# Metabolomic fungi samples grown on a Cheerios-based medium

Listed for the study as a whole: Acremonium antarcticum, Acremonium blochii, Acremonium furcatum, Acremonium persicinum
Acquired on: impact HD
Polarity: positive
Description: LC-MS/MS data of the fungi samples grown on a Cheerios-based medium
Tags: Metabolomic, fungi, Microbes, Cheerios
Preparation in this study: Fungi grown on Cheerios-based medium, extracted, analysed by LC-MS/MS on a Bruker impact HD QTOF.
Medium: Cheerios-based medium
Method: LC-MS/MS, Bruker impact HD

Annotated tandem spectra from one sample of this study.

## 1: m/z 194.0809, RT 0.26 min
194.0810 94 precursor
176.0699 100 C10H10NO2+ (loss of H2O)
160.0739 24
159.0678 17
148.0754 68 C9H10NO+ (loss of CH2O2)
147.0670 12
136.0740 11 C8H10NO+ (loss of C2H2O2)
133.0522 19
131.0720 10
124.0747 13 C7H10NO+ (loss of C3H2O2)
123.0671 19
122.0594 54 C7H8NO+ (loss of C3H4O2)
120.0804 26 C8H10N+ (loss of C2H2O3)
94.0636 12 C6H8N+ (loss of C4H4O3)
Annotation: Composition C10H12NO3+; not identified further. (p = 1.00)

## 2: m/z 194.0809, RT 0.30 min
194.0809 100 precursor
176.0698 88 C10H10NO2+ (loss of H2O)
160.0737 19
159.0662 18
149.0791 13
148.0754 75 C9H10NO+ (loss of CH2O2)
136.0749 15 C8H10NO+ (loss of C2H2O2)
134.0571 15
133.0521 29
132.0795 11 C9H10N+ (loss of CH2O3)
123.0674 19
122.0588 42 C7H8NO+ (loss of C3H4O2)
120.0789 29 C8H10N+ (loss of C2H2O3)
107.0726 11
Annotation: Composition C10H12NO3+; not identified further. (p = 1.00)

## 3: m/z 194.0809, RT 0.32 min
194.0810 100 precursor
177.0738 13
176.0702 88 C10H10NO2+ (loss of H2O)
160.0741 18
159.0671 18
148.0755 61 C9H10NO+ (loss of CH2O2)
147.0670 11
136.0761 11 C8H10NO+ (loss of C2H2O2)
133.0517 22
130.0656 12 C9H8N+ (loss of CH2O2 + H2O)
123.0659 17
122.0592 63 C7H8NO+ (loss of C3H4O2)
120.0800 33 C8H10N+ (loss of C2H2O3)
107.0724 11
Annotation: Composition C10H12NO3+; not identified further. (p = 1.00)

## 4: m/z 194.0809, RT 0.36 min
194.0809 100 precursor
176.0703 67 C10H10NO2+ (loss of H2O)
166.0855 21 C9H12NO2+ (loss of CO)
165.0782 43
159.0684 11
151.0639 15
148.0751 55 C9H10NO+ (loss of CH2O2)
137.0834 11
136.0762 27 C8H10NO+ (loss of C2H2O2)
123.0673 26
122.0596 66 C7H8NO+ (loss of C3H4O2)
120.0805 37 C8H10N+ (loss of C2H2O3)
119.0728 18
94.0630 16
Annotation: Composition C10H12NO3+; not identified further. (p = 1.00)

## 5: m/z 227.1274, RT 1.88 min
163.1111 37 C11H15O+ (loss of CH2O2 + H2O)
149.0947 97 C10H13O+ (loss of C2H6O3)
145.1008 26 C11H13+ (loss of CH6O4)
137.0590 39 C8H9O2+ (loss of C4H10O2)
133.0648 20 C9H9O+ (loss of C3H10O3)
131.0843 44 C10H11+ (loss of C2H8O4)
130.0761 25
123.0793 21 C8H11O+ (loss of C4H8O3)
121.1005 28 C9H13+ (loss of C3H6O4)
121.0639 100 C8H9O+ (loss of C4H10O3)
109.0637 22 C7H9O+ (loss of C5H10O3)
105.0692 46 C8H9+ (loss of C4H10O4)
93.0687 31 C7H9+ (loss of C5H10O4)
91.0534 31 C7H7+ (loss of C5H12O4)
Annotation: C12H19O4+; most likely C12H18O4 as [M+H]+. No structure assigned. (p = 0.98).
Candidates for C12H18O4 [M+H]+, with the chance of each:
- acremine A, CC(C)(O)C=CC1=CC(=O)C(C)(O)CC1O 10%
- none of these 90%

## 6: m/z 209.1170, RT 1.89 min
158.0706 26
149.0940 33
145.1003 24 C11H13+ (loss of CH2O2 + H2O)
130.0780 35
129.0681 23 C10H9+ (loss of C2H8O3)
121.0994 25 C9H13+ (loss of C3H4O3)
121.0645 34 C8H9O+ (loss of C4H8O2)
117.0692 23 C9H9+ (loss of C3H8O3)
116.0611 19
107.0853 20 C8H11+ (loss of C4H6O3)
105.0694 100 C8H9+ (loss of C4H8O3)
93.0686 30 C7H9+ (loss of C5H8O3)
91.0536 43 C7H7+ (loss of C5H10O3)
79.0541 20 C6H7+ (loss of C6H10O3)
Annotation: Composition C12H17O3+; not identified further. (p = 1.00)

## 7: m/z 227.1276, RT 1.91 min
163.1115 48 C11H15O+ (loss of CH2O2 + H2O)
149.0952 86 C10H13O+ (loss of C2H6O3)
145.0999 22 C11H13+ (loss of CH6O4)
137.0595 35 C8H9O2+ (loss of C4H10O2)
131.0844 37 C10H11+ (loss of C2H8O4)
130.0773 32
123.0795 16 C8H11O+ (loss of C4H8O3)
121.0999 41 C9H13+ (loss of C3H6O4)
121.0644 100 C8H9O+ (loss of C4H10O3)
116.0614 14
109.0644 20 C7H9O+ (loss of C5H10O3)
105.0693 67 C8H9+ (loss of C4H10O4)
93.0692 25 C7H9+ (loss of C5H10O4)
91.0541 26 C7H7+ (loss of C5H12O4)
Annotation: C12H19O4+; most likely C12H18O4 as [M+H]+. No structure assigned. (p = 0.98).
Candidates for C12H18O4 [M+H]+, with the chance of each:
- acremine A, CC(C)(O)C=CC1=CC(=O)C(C)(O)CC1O 10%
- none of these 90%

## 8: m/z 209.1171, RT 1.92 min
163.1117 33 C11H15O+ (loss of CH2O2)
149.0963 40 C10H13O+ (loss of C2H4O2)
145.1003 34 C11H13+ (loss of CH2O2 + H2O)
135.1161 19 C10H15+ (loss of C2H2O3)
131.0843 25 C10H11+ (loss of C2H6O3)
130.0767 69
129.0693 28 C10H9+ (loss of C2H8O3)
121.1015 24 C9H13+ (loss of C3H4O3)
121.0634 20 C8H9O+ (loss of C4H8O2)
119.0855 23 C9H11+ (loss of C3H6O3)
105.0696 100 C8H9+ (loss of C4H8O3)
93.0698 28 C7H9+ (loss of C5H8O3)
91.0533 41 C7H7+ (loss of C5H10O3)
79.0536 19 C6H7+ (loss of C6H10O3)
Annotation: Composition C12H17O3+; not identified further. (p = 1.00)

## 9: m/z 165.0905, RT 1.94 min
147.0806 52 C10H11O+ (loss of H2O)
132.0573 26
121.0637 60 C8H9O+ (loss of C2H4O)
119.0845 34 C9H11+ (loss of CH2O2)
107.0484 25 C7H7O+ (loss of C3H6O)
105.0685 36 C8H9+ (loss of C2H4O2)
105.0441 53
103.0527 16 C8H7+ (loss of C2H6O2)
95.0846 20 C7H11+ (loss of C3H2O2)
95.0487 18 C6H7O+ (loss of C4H6O)
93.0682 28 C7H9+ (loss of C3H4O2)
91.0537 100 C7H7+ (loss of C3H6O2)
79.0541 20 C6H7+ (loss of C4H6O2)
77.0388 24 C6H5+ (loss of C4H8O2)
Annotation: Composition C10H13O2+; not identified further. (p = 1.00)

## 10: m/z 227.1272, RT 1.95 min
163.1110 26 C11H15O+ (loss of CH2O2 + H2O)
158.0709 22
149.0953 100 C10H13O+ (loss of C2H6O3)
145.1003 26 C11H13+ (loss of CH6O4)
137.0593 33 C8H9O2+ (loss of C4H10O2)
131.0846 42 C10H11+ (loss of C2H8O4)
130.0771 25
121.1006 39 C9H13+ (loss of C3H6O4)
121.0638 91 C8H9O+ (loss of C4H10O3)
109.0642 26 C7H9O+ (loss of C5H10O3)
107.0851 30 C8H11+ (loss of C4H8O4)
105.0697 54 C8H9+ (loss of C4H10O4)
93.0687 19 C7H9+ (loss of C5H10O4)
91.0534 34 C7H7+ (loss of C5H12O4)
Annotation: C12H19O4+; most likely C12H18O4 as [M+H]+. No structure assigned. (p = 0.98).
Candidates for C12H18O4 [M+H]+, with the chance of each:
- acremine A, CC(C)(O)C=CC1=CC(=O)C(C)(O)CC1O 10%
- none of these 90%

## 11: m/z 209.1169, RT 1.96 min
163.1116 17 C11H15O+ (loss of CH2O2)
149.0955 24 C10H13O+ (loss of C2H4O2)
145.1011 25 C11H13+ (loss of CH2O2 + H2O)
131.0833 22
130.0763 39
121.1008 19 C9H13+ (loss of C3H4O3)
121.0635 20 C8H9O+ (loss of C4H8O2)
115.0527 17 C9H7+ (loss of C3H10O3)
107.0848 20 C8H11+ (loss of C4H6O3)
105.0695 100 C8H9+ (loss of C4H8O3)
95.0856 26 C7H11+ (loss of C5H6O3)
95.0483 21 C6H7O+ (loss of C6H10O2)
93.0700 35 C7H9+ (loss of C5H8O3)
91.0537 23 C7H7+ (loss of C5H10O3)
Annotation: Composition C12H17O3+; not identified further. (p = 1.00)

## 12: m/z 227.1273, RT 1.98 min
163.1124 34 C11H15O+ (loss of CH2O2 + H2O)
149.0961 83 C10H13O+ (loss of C2H6O3)
145.1007 34 C11H13+ (loss of CH6O4)
137.0593 38 C8H9O2+ (loss of C4H10O2)
131.0840 35 C10H11+ (loss of C2H8O4)
130.0766 18
129.0704 19 C10H9+ (loss of C2H10O4)
121.1004 50 C9H13+ (loss of C3H6O4)
121.0645 100 C8H9O+ (loss of C4H10O3)
109.0641 16 C7H9O+ (loss of C5H10O3)
107.0853 26 C8H11+ (loss of C4H8O4)
105.0691 86 C8H9+ (loss of C4H10O4)
93.0687 24 C7H9+ (loss of C5H10O4)
91.0533 35 C7H7+ (loss of C5H12O4)
Annotation: C12H19O4+; most likely C12H18O4 as [M+H]+. No structure assigned. (p = 0.98).
Candidates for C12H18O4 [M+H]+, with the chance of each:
- acremine A, CC(C)(O)C=CC1=CC(=O)C(C)(O)CC1O 10%
- none of these 90%

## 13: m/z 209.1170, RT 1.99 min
163.1115 20 C11H15O+ (loss of CH2O2)
149.0946 33 C10H13O+ (loss of C2H4O2)
145.1010 22 C11H13+ (loss of CH2O2 + H2O)
131.0843 34 C10H11+ (loss of C2H6O3)
130.0765 48
129.0679 35
121.0996 26 C9H13+ (loss of C3H4O3)
121.0643 31 C8H9O+ (loss of C4H8O2)
119.0841 19 C9H11+ (loss of C3H6O3)
107.0850 33 C8H11+ (loss of C4H6O3)
105.0695 100 C8H9+ (loss of C4H8O3)
95.0844 21 C7H11+ (loss of C5H6O3)
93.0694 23 C7H9+ (loss of C5H8O3)
91.0538 30 C7H7+ (loss of C5H10O3)
Annotation: Composition C12H17O3+; not identified further. (p = 1.00)

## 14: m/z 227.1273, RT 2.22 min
163.1113 33 C11H15O+ (loss of CH2O2 + H2O)
149.0956 78 C10H13O+ (loss of C2H6O3)
145.0994 31 C11H13+ (loss of CH6O4)
137.0597 22 C8H9O2+ (loss of C4H10O2)
131.0842 38 C10H11+ (loss of C2H8O4)
130.0770 28
129.0692 25 C10H9+ (loss of C2H10O4)
121.1009 40 C9H13+ (loss of C3H6O4)
121.0641 100 C8H9O+ (loss of C4H10O3)
109.0640 21 C7H9O+ (loss of C5H10O3)
107.0849 21 C8H11+ (loss of C4H8O4)
105.0690 66 C8H9+ (loss of C4H10O4)
93.0696 25 C7H9+ (loss of C5H10O4)
91.0538 38 C7H7+ (loss of C5H12O4)
Annotation: C12H19O4+; most likely C12H18O4 as [M+H]+. No structure assigned. (p = 0.98).
Candidates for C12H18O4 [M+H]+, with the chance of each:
- acremine A, CC(C)(O)C=CC1=CC(=O)C(C)(O)CC1O 10%
- none of these 90%

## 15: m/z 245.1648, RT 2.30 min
245.1675 6
218.1719 10
217.1691 100 C14H21N2+ (loss of CO)
200.1417 15 C14H18N+ (loss of CH3NO)
169.0836 5
140.9953 5
134.0959 18 C9H12N+ (loss of C6H9NO)
132.0779 6
120.0816 5 C8H10N+ (loss of C7H11NO)
117.0683 19 C9H9+ (loss of C6H12N2O)
98.0963 6 C6H12N+ (loss of C9H9NO)
91.0540 45 C7H7+ (loss of C8H14N2O)
85.0831 6
84.0795 35 C5H10N+ (loss of C10H11NO)
Annotation: C15H21N2O+; most likely C15H20N2O as [M+H]+. No structure assigned. Class: Carboxylic acids and derivatives. (p = 0.95).
Candidates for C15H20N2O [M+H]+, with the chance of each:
- Verruculotoxin, OC1=NC(Cc2ccccc2)CN2CCCCC12 36%
- none of these 64%

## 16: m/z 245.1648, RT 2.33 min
245.1681 6
218.1730 14
217.1705 100 C14H21N2+ (loss of CO)
200.1438 27 C14H18N+ (loss of CH3NO)
135.0983 4
134.0951 41 C9H12N+ (loss of C6H9NO)
132.0814 9 C9H10N+ (loss of C6H11NO)
123.0799 4 C8H11O+ (loss of C7H10N2)
120.0806 5 C8H10N+ (loss of C7H11NO)
117.0694 32 C9H9+ (loss of C6H12N2O)
109.0875 4
97.0647 6 C6H9O+ (loss of C9H12N2)
91.0534 41 C7H7+ (loss of C8H14N2O)
84.0806 59 C5H10N+ (loss of C10H11NO)
Annotation: C15H21N2O+; most likely C15H20N2O as [M+H]+. No structure assigned. (p = 0.96).
Candidates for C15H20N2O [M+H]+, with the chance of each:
- Verruculotoxin, OC1=NC(Cc2ccccc2)CN2CCCCC12 36%
- none of these 64%

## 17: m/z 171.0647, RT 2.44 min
169.0764 9
128.0525 9
125.0593 100 C7H9O2+ (loss of CH2O2)
123.0782 13
121.0274 10 C7H5O2+ (loss of CH6O2)
112.0507 11
110.0364 50
98.0696 9
97.0636 69 C6H9O+ (loss of C2H2O3)
94.0419 18
93.0336 20 C6H5O+ (loss of C2H6O3)
86.0962 9
82.0413 65
65.0394 18 C5H5+ (loss of C3H6O4)
Annotation: C8H11O4+; most likely C8H10O4 as [M+H]+. No structure assigned. (p = 0.98).
Candidates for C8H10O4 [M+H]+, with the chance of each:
- Penicillic acid, C=C(C)C(=O)C(=CC(=O)O)OC 46%
- 5-hydroxy-4-methoxy-5-prop-1-en-2-ylfuran-2-one, C=C(C)C1(O)OC(=O)C=C1OC 8%
- Aspersclerotiorone G, C=C(OC)C1(O)OC(=O)C=C1C 6%
- 3-methoxy-6,6-dimethylpyran-2,5-dione, COC1=CC(=O)C(C)(C)OC1=O 5%
- none of these 35%

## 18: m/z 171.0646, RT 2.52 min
126.0622 17
125.0588 97 C7H9O2+ (loss of CH2O2)
121.0287 15 C7H5O2+ (loss of CH6O2)
112.0516 21
111.0423 23
110.0363 82
105.0443 9
97.0646 48 C6H9O+ (loss of C2H2O3)
95.0505 9
94.0409 40
93.0329 47 C6H5O+ (loss of C2H6O3)
82.0410 100
66.0474 10
65.0389 16 C5H5+ (loss of C3H6O4)
Annotation: C8H11O4+; most likely C8H10O4 as [M+H]+. No structure assigned. (p = 0.99).
Candidates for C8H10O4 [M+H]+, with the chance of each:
- Penicillic acid, C=C(C)C(=O)C(=CC(=O)O)OC 47%
- 5-hydroxy-4-methoxy-5-prop-1-en-2-ylfuran-2-one, C=C(C)C1(O)OC(=O)C=C1OC 8%
- Aspersclerotiorone G, C=C(OC)C1(O)OC(=O)C=C1C 6%
- 3-methoxy-6,6-dimethylpyran-2,5-dione, COC1=CC(=O)C(C)(C)OC1=O 5%
- none of these 34%

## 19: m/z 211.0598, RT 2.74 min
193.0495 46 C10H9O4+ (loss of H2O)
165.0539 27 C9H9O3+ (loss of CH2O2)
151.0383 15 C8H7O3+ (loss of C2H4O2)
150.0301 10
148.0471 10
147.0437 100 C9H7O2+ (loss of CH2O2 + H2O)
137.0591 96 C8H9O2+ (loss of C2H2O3)
123.0431 41
121.0825 9
119.0485 52 C8H7O+ (loss of C2H4O4)
109.0643 11 C7H9O+ (loss of C3H2O4)
103.0532 15 C8H7+ (loss of C2H4O5)
95.0495 10 C6H7O+ (loss of C4H4O4)
91.0542 37 C7H7+ (loss of C3H4O5)
Annotation: Composition C10H11O5+; not identified further. Class: Benzene and substituted derivatives. (p = 1.00)

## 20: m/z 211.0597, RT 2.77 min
193.0491 54 C10H9O4+ (loss of H2O)
165.0547 25 C9H9O3+ (loss of CH2O2)
163.0386 6 C9H7O3+ (loss of CH4O2)
151.0387 9 C8H7O3+ (loss of C2H4O2)
148.0478 7
147.0434 100 C9H7O2+ (loss of CH2O2 + H2O)
138.0623 8
137.0590 98 C8H9O2+ (loss of C2H2O3)
123.0431 36
119.0485 53 C8H7O+ (loss of C2H4O4)
109.0641 10 C7H9O+ (loss of C3H2O4)
103.0534 9 C8H7+ (loss of C2H4O5)
95.0484 8 C6H7O+ (loss of C4H4O4)
91.0540 37 C7H7+ (loss of C3H4O5)
Annotation: Composition C10H11O5+; not identified further. Class: Benzene and substituted derivatives. (p = 1.00)

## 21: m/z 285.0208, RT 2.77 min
158.0066 3
157.0120 4
156.0109 82 C6H6NO2S+ (*S(=O)(=O)c1ccc(N)cc1)
132.0127 2
130.0163 8 C4H5ClN3+ (*Nc1ccc(Cl)nn1)
110.0590 7 C6H8NO+ (loss of C4H2ClN3OS)
109.0476 8
108.0439 100 C6H6NO+ (loss of C4H4ClN3OS)
93.0524 3
92.0491 64 C6H6N+ (*c1ccc(N)cc1)
80.0481 2 C5H6N+
65.0379 3 C5H5+
Annotation: Putatively Sulfachloropyridazine (C10H9ClN4O2S, [M+H]+): Nc1ccc(S(=O)(=O)Nc2ccc(Cl)nn2)cc1

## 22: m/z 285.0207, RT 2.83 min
193.0298 4
157.0116 3
156.0110 79 C6H6NO2S+ (*S(=O)(=O)c1ccc(N)cc1)
130.0147 12
124.0493 3
123.0800 3
123.0432 5
110.0596 8 C6H8NO+ (loss of C4H2ClN3OS)
109.0471 6
108.0437 100 C6H6NO+ (loss of C4H4ClN3OS)
93.0538 5
92.0495 77 C6H6N+ (*c1ccc(N)cc1)
80.0496 3 C5H6N+
65.0397 5
Annotation: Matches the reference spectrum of Sulfachloropyridazine. Formula C10H9ClN4O2S, ion [M+H]+, structure Nc1ccc(S(=O)(=O)Nc2ccc(Cl)nn2)cc1.

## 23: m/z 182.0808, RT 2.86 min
164.0721 3
147.0619 4
146.0589 22 C9H8NO+ (loss of 2 H2O)
134.0581 6
128.0497 5
123.0784 4
122.0596 3 C7H8NO+ (loss of C2H4O2)
119.0672 11
118.0644 100 C8H8N+ (loss of CH2O2 + H2O)
117.0560 16
105.0428 3
93.0562 5
92.0559 4
91.0539 38 C7H7+ (loss of C2H5NO3)
Annotation: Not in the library, but it fragments like 4-Hydroxyphenyllactic acid (CC(O)(C(=O)O)c1ccc(O)cc1) offset by -0.9840 = +HN -O. That gives C9H11NO3 ([M+H]+). The link is tentative.

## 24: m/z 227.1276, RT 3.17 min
212.1072 26
209.1177 33 C12H17O3+ (loss of H2O)
198.0925 11
149.0950 10 C10H13O+ (loss of C2H6O3)
139.0749 14 C8H11O2+ (loss of C4H8O2)
139.0385 88 C7H7O3+ (loss of C5H12O)
125.0586 13 C7H9O2+ (loss of C5H10O2)
123.0789 15 C8H11O+ (loss of C4H8O3)
113.0585 100 C6H9O2+ (loss of C6H10O2)
111.0436 49 C6H7O2+ (loss of C6H12O2)
97.0636 16 C6H9O+ (loss of C6H10O3)
95.0837 9
69.0709 13 C5H9+ (loss of C7H10O4)
68.9967 17 C3HO2+ (loss of C9H18O2)
Annotation: C12H19O4+; most likely C12H18O4 as [M+H]+. No structure assigned. (p = 0.96)

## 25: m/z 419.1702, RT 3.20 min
383.1485 54 C22H23O6+ (loss of 2 H2O)
355.1544 49 C21H23O5+ (loss of CH2O2 + H2O)
325.1439 41 C20H21O4+ (loss of C2H6O4)
298.0832 100
297.0764 53
295.0970 31
285.1110 34 C17H17O4+ (loss of C5H10O4)
270.0861 28
269.0803 81 C16H13O4+ (loss of C6H14O4)
267.1013 55 C17H15O3+ (loss of C5H12O5)
254.0929 68
253.0854 63 C16H13O3+ (loss of C6H14O5)
241.0859 46 C15H13O3+ (loss of C7H14O5)
227.0692 27 C14H11O3+ (loss of C8H16O5)
Annotation: C22H27O8+; most likely C22H26O8 as [M+H]+. No structure assigned. (p = 0.92)

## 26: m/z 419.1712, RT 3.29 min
383.1491 48 C22H23O6+ (loss of 2 H2O)
355.1537 52 C21H23O5+ (loss of CH2O2 + H2O)
325.1431 47 C20H21O4+ (loss of C2H6O4)
298.0835 100
297.0755 55
295.0965 33
285.1123 36 C17H17O4+ (loss of C5H10O4)
271.0961 32 C16H15O4+ (loss of C6H12O4)
269.0810 90 C16H13O4+ (loss of C6H14O4)
267.1014 62 C17H15O3+ (loss of C5H12O5)
254.0930 61
253.0860 73 C16H13O3+ (loss of C6H14O5)
241.0861 50 C15H13O3+ (loss of C7H14O5)
227.0702 33 C14H11O3+ (loss of C8H16O5)
Annotation: C22H27O8+; most likely C22H26O8 as [M+H]+. No structure assigned. (p = 0.92)

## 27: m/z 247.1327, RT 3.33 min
229.1214 30 C15H17O2+ (loss of H2O)
214.0978 28
201.1268 14 C14H17O+ (loss of CH2O2)
199.0740 20 C13H11O2+ (loss of C2H8O)
187.0751 28 C12H11O2+ (loss of C3H8O)
175.0752 100 C11H11O2+ (loss of C4H8O)
160.0523 18
159.0798 75 C11H11O+ (loss of C4H8O2)
147.0796 43 C10H11O+ (loss of C5H8O2)
146.0709 20
145.0642 26 C10H9O+ (loss of C5H10O2)
131.0849 22 C10H11+ (loss of C5H8O3)
129.0679 20
119.0841 20 C9H11+ (loss of C6H8O3)
Annotation: Composition C15H19O3+; not identified further. (p = 1.00)

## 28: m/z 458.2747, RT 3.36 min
458.2747 14 precursor
256.1537 7 C13H22NO4+
231.1416 12
230.1382 100 C11H20NO4+
190.1069 2
173.0804 22 C8H13O4+
129.0538 13 C6H9O3+
123.1162 14 C9H15+
102.0910 5 C5H12NO+
101.0226 8 C4H5O3+
99.0435 4 C5H7O2+
84.0802 3
81.0700 2
Annotation: C23H40NO8+; most likely C23H39NO8 as [M+H]+. No structure assigned. (p = 0.93).
Candidates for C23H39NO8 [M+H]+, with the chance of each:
- CCOC(=O)CCC(=O)OCCN1C(C)(C)CC(OC(=O)CCC(=O)OCC)CC1(C)C (in silico) 22%
- none of these 78%

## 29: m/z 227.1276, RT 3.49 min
209.1168 39 C12H17O3+ (loss of H2O)
181.1222 9 C11H17O2+ (loss of CH2O2)
139.0748 12 C8H11O2+ (loss of C4H8O2)
139.0384 85 C7H7O3+ (loss of C5H12O)
125.0588 18 C7H9O2+ (loss of C5H10O2)
123.0796 6 C8H11O+ (loss of C4H8O3)
121.0649 7 C8H9O+ (loss of C4H10O3)
113.0591 100 C6H9O2+ (loss of C6H10O2)
111.0434 33 C6H7O2+ (loss of C6H12O2)
97.0633 18 C6H9O+ (loss of C6H10O3)
95.0849 6 C7H11+ (loss of C5H8O4)
83.0486 7 C5H7O+ (loss of C7H12O3)
69.0700 6 C5H9+ (loss of C7H10O4)
68.9970 19 C3HO2+ (loss of C9H18O2)
Annotation: C12H19O4+; most likely C12H18O4 as [M+H]+. No structure assigned. (p = 0.98)

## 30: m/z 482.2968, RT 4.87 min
482.2921 5 precursor
301.1946 26
300.1926 97
236.1479 7
226.1632 6
225.1604 41 C12H21N2O2+
198.1678 10
197.1643 100 C11H21N2O+
189.1213 7
183.1123 20 C9H15N2O2+
156.1192 6
155.1174 32 C8H15N2O+
84.0813 29 C5H10N+
70.0644 7 C4H8N+
Annotation: C23H40N5O6+; most likely C23H39N5O6 as [M+H]+. No structure assigned. (p = 0.91)
